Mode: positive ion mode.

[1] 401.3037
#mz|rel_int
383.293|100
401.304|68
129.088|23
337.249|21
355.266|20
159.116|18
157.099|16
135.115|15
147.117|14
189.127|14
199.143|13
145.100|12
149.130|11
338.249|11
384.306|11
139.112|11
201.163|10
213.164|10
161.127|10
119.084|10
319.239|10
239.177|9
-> Composition C26H41O3+; not identified further. Confidence 0.95. Observed at 393 s.
Peak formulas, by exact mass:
  401.304 C26H41O3+ (precursor)
  383.293 C26H39O2+ (H2O lost)
  337.249 C24H33O+ (C2H8O2 lost)
  319.239 C24H31+ (C2H10O3 lost)
  239.177 C18H23+
  213.164 C16H21+
  201.163 C15H21+
  189.127 C13H17O+
  159.116 C12H15+
  157.099 C12H13+
  147.117 C11H15+
  145.100 C11H13+
  139.112 C9H15O+
  135.115 C10H15+
  119.084 C9H11+
Candidates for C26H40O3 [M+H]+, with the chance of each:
  CC(=O)C12CCCCC1CC1C3CC(C)C4(O)CC(=O)CCC4(C)C3CCC12C, p=0.31
  CC(C1CCCC(=O)O1)C1CCC2C3CC=C4CC(O)CCC4(C)C3CCC12C, p=0.11
  COC(=O)C=CCC(C)C1CCC2C3CC=C4CC(O)CCC4(C)C3CCC12C, p=0.06
  something else, p=0.52

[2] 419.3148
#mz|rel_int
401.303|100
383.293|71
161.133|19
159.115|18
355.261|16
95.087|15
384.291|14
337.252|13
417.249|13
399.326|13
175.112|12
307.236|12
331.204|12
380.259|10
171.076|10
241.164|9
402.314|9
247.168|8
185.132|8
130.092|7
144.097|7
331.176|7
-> Composition C26H43O4+; not identified further. Confidence 0.99. Observed at 394 s.
Peak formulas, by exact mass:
  401.303 C26H41O3+ (H2O lost)
  383.293 C26H39O2+ (2 H2O lost)
  355.261 C24H35O2+ (C2H8O2 lost)
  337.252 C24H33O+ (C2H10O3 lost)
  247.168 C16H23O2+
  185.132 C14H17+
  175.112 C12H15O+
  159.115 C12H15+
Candidates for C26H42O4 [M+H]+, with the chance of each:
  CCC1C(=O)C2C3CCC(C(C)CCC(=O)O)C3(C)CCC2C2(C)CCC(O)CC12, p=0.08
  CC=C1C(O)C2C(CCC3(C)C(C(C)CCC(=O)O)CCC23)C2(C)CCC(O)CC12, p=0.03
  something else, p=0.89

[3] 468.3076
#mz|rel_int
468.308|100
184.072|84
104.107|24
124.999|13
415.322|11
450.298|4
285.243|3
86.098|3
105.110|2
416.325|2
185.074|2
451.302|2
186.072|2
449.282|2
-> Lipid: LPC 14:0 (C22H46NO7P, [M+H]+). Observed at 400 s.
Peak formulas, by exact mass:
  468.308 C22H47NO7P+ (precursor)
  450.298 C22H45NO6P+ (H2O lost)
  184.072 C5H15NO4P+
  124.999 C2H6O4P+
  104.107 C5H14NO+

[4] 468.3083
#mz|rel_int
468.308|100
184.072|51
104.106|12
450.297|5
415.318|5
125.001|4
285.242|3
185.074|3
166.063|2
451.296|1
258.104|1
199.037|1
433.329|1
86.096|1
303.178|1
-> [M+H]+ of LPC 14:0, C22H46NO7P (rule-based lipid annotation). Observed at 400 s.
Peak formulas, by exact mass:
  468.308 C22H47NO7P+ (precursor)
  450.297 C22H45NO6P+ (H2O lost)
  285.242 C17H33O3+
  184.072 C5H15NO4P+
  104.106 C5H14NO+

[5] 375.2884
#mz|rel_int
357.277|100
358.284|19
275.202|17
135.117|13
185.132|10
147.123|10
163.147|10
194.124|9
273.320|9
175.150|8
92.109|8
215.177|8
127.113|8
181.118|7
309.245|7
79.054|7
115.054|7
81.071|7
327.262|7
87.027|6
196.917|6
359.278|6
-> Composition C24H39O3+; not identified further. Confidence 1.00. Observed at 401 s.
Peak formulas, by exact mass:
  357.277 C24H37O2+ (H2O lost)
  215.177 C16H23+
  185.132 C14H17+
  163.147 C12H19+
  135.117 C10H15+
  115.054 C9H7+
  79.054 C6H7+

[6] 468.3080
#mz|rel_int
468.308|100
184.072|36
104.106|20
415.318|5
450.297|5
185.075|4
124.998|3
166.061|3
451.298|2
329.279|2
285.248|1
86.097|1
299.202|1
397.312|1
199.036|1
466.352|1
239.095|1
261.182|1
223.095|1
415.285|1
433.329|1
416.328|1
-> Lipid: LPC 14:0 (C22H46NO7P, [M+H]+). Observed at 401 s.
Peak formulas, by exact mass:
  468.308 C22H47NO7P+ (precursor)
  450.297 C22H45NO6P+ (H2O lost)
  184.072 C5H15NO4P+
  166.061 C5H13NO3P+
  124.998 C2H6O4P+
  104.106 C5H14NO+

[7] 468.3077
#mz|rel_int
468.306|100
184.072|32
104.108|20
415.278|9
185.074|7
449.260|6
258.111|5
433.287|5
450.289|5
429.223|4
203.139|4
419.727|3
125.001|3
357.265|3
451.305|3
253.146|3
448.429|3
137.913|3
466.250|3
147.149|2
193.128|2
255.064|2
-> Lipid: LPC 14:0 (C22H46NO7P, [M+H]+). Observed at 403 s.
Peak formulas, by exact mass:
  468.306 C22H47NO7P+ (precursor)
  415.278 C19H44O7P+ (C3H3N lost)
  258.111 C8H21NO6P+
  184.072 C5H15NO4P+

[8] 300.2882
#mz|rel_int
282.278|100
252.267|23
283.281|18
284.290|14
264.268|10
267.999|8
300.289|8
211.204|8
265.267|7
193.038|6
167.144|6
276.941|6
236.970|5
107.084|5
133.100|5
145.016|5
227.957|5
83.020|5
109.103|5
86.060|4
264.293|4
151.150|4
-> Composition C18H38NO2+; not identified further. Confidence 1.00. Observed at 420 s.
Peak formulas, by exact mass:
  300.289 C18H38NO2+ (precursor)
  282.278 C18H36NO+ (H2O lost)
  264.268 C18H34N+ (2 H2O lost)
  252.267 C17H34N+ (CH4O2 lost)
  211.204 C14H27O+ (C4H11NO lost)
  133.100 C10H13+
  107.084 C8H11+
  86.060 C4H8NO+

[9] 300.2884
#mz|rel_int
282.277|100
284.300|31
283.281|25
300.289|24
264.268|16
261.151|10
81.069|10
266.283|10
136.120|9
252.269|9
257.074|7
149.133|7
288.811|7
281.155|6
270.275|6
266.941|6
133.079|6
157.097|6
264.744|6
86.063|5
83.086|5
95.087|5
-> Composition C18H38NO2+; not identified further. Confidence 1.00. Observed at 421 s.
Peak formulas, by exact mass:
  300.289 C18H38NO2+ (precursor)
  282.277 C18H36NO+ (H2O lost)
  264.268 C18H34N+ (2 H2O lost)
  252.269 C17H34N+ (CH4O2 lost)
  149.133 C11H17+
  83.086 C6H11+
  81.069 C6H9+

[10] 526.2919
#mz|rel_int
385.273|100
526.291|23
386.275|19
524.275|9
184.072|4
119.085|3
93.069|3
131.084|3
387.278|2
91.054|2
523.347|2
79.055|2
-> Level 3: LPE 22:6 | C27H44NO7P | [M+H]+. Observed at 428 s.
Peak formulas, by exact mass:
  526.291 C27H45NO7P+ (precursor)
  385.273 C25H37O3+

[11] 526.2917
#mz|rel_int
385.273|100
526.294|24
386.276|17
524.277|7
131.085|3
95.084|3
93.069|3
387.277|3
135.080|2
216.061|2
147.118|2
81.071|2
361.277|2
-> Lipid: LPE 22:6 (C27H44NO7P, [M+H]+). Observed at 429 s.
Peak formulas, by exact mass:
  526.294 C27H45NO7P+ (precursor)
  385.273 C25H37O3+

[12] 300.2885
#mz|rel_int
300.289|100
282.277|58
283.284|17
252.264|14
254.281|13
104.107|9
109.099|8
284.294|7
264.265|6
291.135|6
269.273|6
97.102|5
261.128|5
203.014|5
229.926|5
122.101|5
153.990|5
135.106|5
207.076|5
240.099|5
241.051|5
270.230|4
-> Composition C18H38NO2+; not identified further. Confidence 1.00. Observed at 436 s.
Peak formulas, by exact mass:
  300.289 C18H38NO2+ (precursor)
  282.277 C18H36NO+ (H2O lost)
  254.281 C17H36N+ (CH2O2 lost)
  104.107 C5H14NO+

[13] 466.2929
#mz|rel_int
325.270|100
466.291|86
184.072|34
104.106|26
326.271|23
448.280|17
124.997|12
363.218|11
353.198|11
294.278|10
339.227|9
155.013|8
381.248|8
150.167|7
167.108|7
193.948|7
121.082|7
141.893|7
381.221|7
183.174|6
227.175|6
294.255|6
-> Composition C22H45NO7P+; not identified further. Class: Glycerophospholipids. Confidence 0.94. Observed at 438 s.
Peak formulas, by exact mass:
  466.291 C22H45NO7P+ (precursor)
  448.280 C22H43NO6P+ (H2O lost)
  339.227 C16H36O5P+
  325.270 C20H37O3+
  294.278 C19H36NO+
  184.072 C5H15NO4P+
  183.174 C12H23O+
  104.106 C5H14NO+

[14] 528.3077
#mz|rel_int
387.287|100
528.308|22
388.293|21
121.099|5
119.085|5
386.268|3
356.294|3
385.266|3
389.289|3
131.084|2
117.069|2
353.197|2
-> Level 3: LPE 22:5 | C27H46NO7P | [M+H]+. Observed at 440 s.
Peak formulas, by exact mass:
  528.308 C27H47NO7P+ (precursor)
  388.293 C21H43NO3P+
  387.287 C25H39O3+
  119.085 C9H11+

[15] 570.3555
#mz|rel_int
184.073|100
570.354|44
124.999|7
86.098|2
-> Composition C30H53NO7P+; not identified further. Confidence 1.00. Observed at 442 s.
Peak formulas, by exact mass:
  570.354 C30H53NO7P+ (precursor)
  184.073 C5H15NO4P+
  124.999 C2H6O4P+

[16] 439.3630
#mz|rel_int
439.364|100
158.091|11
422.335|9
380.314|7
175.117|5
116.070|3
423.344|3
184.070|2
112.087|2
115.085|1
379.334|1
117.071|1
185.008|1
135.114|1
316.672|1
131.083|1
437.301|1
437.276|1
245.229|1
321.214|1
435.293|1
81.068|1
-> Ion C24H47N4O3+, likely [M+H]+ of C24H46N4O3; structure open. Class: Carboxylic acids and derivatives. Confidence 0.82. Observed at 443 s.
Peak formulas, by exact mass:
  439.364 C24H47N4O3+ (precursor)
  422.335 C24H44N3O3+ (NH3 lost)
  380.314 C23H42NO3+ (CH5N3 lost)
  184.070 C7H10N3O3+
  175.117 C6H15N4O2+
  158.091 C6H12N3O2+
  116.070 C5H10NO2+
  115.085 C5H11N2O+
  112.087 C5H10N3+

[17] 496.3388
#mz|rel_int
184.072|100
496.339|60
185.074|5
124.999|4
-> Composition C24H51NO7P+; not identified further. Confidence 0.99. Observed at 444 s.
Peak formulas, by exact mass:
  496.339 C24H51NO7P+ (precursor)
  184.072 C5H15NO4P+
  124.999 C2H6O4P+

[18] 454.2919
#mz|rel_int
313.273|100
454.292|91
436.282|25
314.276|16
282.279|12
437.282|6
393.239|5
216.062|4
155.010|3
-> Fragments are those of a lysophosphatidylethanolamine. Mass fits LPE 16:0, C21H44NO7P, as [M+H]+. Observed at 447 s.
Peak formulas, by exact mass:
  454.292 C21H45NO7P+ (precursor)
  436.282 C21H43NO6P+ (H2O lost)
  393.239 C19H38O6P+ (C2H7NO lost)
  313.273 C19H37O3+
  282.279 C18H36NO+
  216.062 C5H15NO6P+

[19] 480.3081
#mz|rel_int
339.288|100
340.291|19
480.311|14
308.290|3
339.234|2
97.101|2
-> [M+H]+ of LPE 18:1, C23H46NO7P (rule-based lipid annotation). Observed at 452 s.
Peak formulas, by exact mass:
  480.311 C23H47NO7P+ (precursor)
  339.288 C21H39O3+

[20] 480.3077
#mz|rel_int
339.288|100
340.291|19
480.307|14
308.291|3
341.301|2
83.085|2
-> Fragments are those of a lysophosphatidylethanolamine. Mass fits LPE 18:1, C23H46NO7P, as [M+H]+. Observed at 453 s.
Peak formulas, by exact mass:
  480.307 C23H47NO7P+ (precursor)
  339.288 C21H39O3+

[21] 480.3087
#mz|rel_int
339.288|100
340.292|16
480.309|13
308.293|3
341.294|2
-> LPE 18:1, C23H46NO7P, [M+H]+; lysophosphatidylethanolamine by its class-specific fragments. Observed at 454 s.
Peak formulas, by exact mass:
  480.309 C23H47NO7P+ (precursor)
  339.288 C21H39O3+

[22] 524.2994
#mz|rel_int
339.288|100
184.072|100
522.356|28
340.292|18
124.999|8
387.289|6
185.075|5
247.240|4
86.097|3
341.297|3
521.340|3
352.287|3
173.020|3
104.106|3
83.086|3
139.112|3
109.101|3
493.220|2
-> Ion C24H47NO9P+, likely [M+H]+ of C24H46NO9P; structure open. Confidence 0.96. Observed at 454 s.
Peak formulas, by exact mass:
  339.288 C21H39O3+
  184.072 C5H15NO4P+
  124.999 C2H6O4P+

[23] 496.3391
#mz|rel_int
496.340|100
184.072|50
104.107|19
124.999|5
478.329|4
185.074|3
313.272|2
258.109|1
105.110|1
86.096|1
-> Fragments are those of a lysophosphatidylcholine. Mass fits LPC 16:0, C24H50NO7P, as [M+H]+. Branching and the place of the chain on the backbone are not determined. Observed at 455 s.
Peak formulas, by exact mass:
  496.340 C24H51NO7P+ (precursor)
  478.329 C24H49NO6P+ (H2O lost)
  313.272 C19H37O3+
  184.072 C5H15NO4P+
  124.999 C2H6O4P+
  104.107 C5H14NO+

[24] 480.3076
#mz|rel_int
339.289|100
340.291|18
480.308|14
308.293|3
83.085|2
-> Level 3: LPE 18:1 | C23H46NO7P | [M+H]+. The chain is known only by its carbons and double bonds. Observed at 455 s.
Peak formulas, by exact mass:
  480.308 C23H47NO7P+ (precursor)
  339.289 C21H39O3+

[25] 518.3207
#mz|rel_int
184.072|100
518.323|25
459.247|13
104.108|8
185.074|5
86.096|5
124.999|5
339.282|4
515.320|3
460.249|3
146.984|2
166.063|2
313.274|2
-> Composition C24H50NNaO7P+; not identified further. Confidence 1.00. Observed at 455 s.
Peak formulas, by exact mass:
  518.323 C24H50NNaO7P+ (precursor)
  459.247 C21H41NaO7P+ (C3H9N lost)
  104.108 C5H14NO+
  86.096 C5H12N+

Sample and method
Organism or sample type: Mus musculus
Acquired on: maXis
Preparation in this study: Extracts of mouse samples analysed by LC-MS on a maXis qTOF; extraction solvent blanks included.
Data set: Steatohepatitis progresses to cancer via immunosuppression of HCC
Tags: HCC, NAFLD, NASH
MassIVE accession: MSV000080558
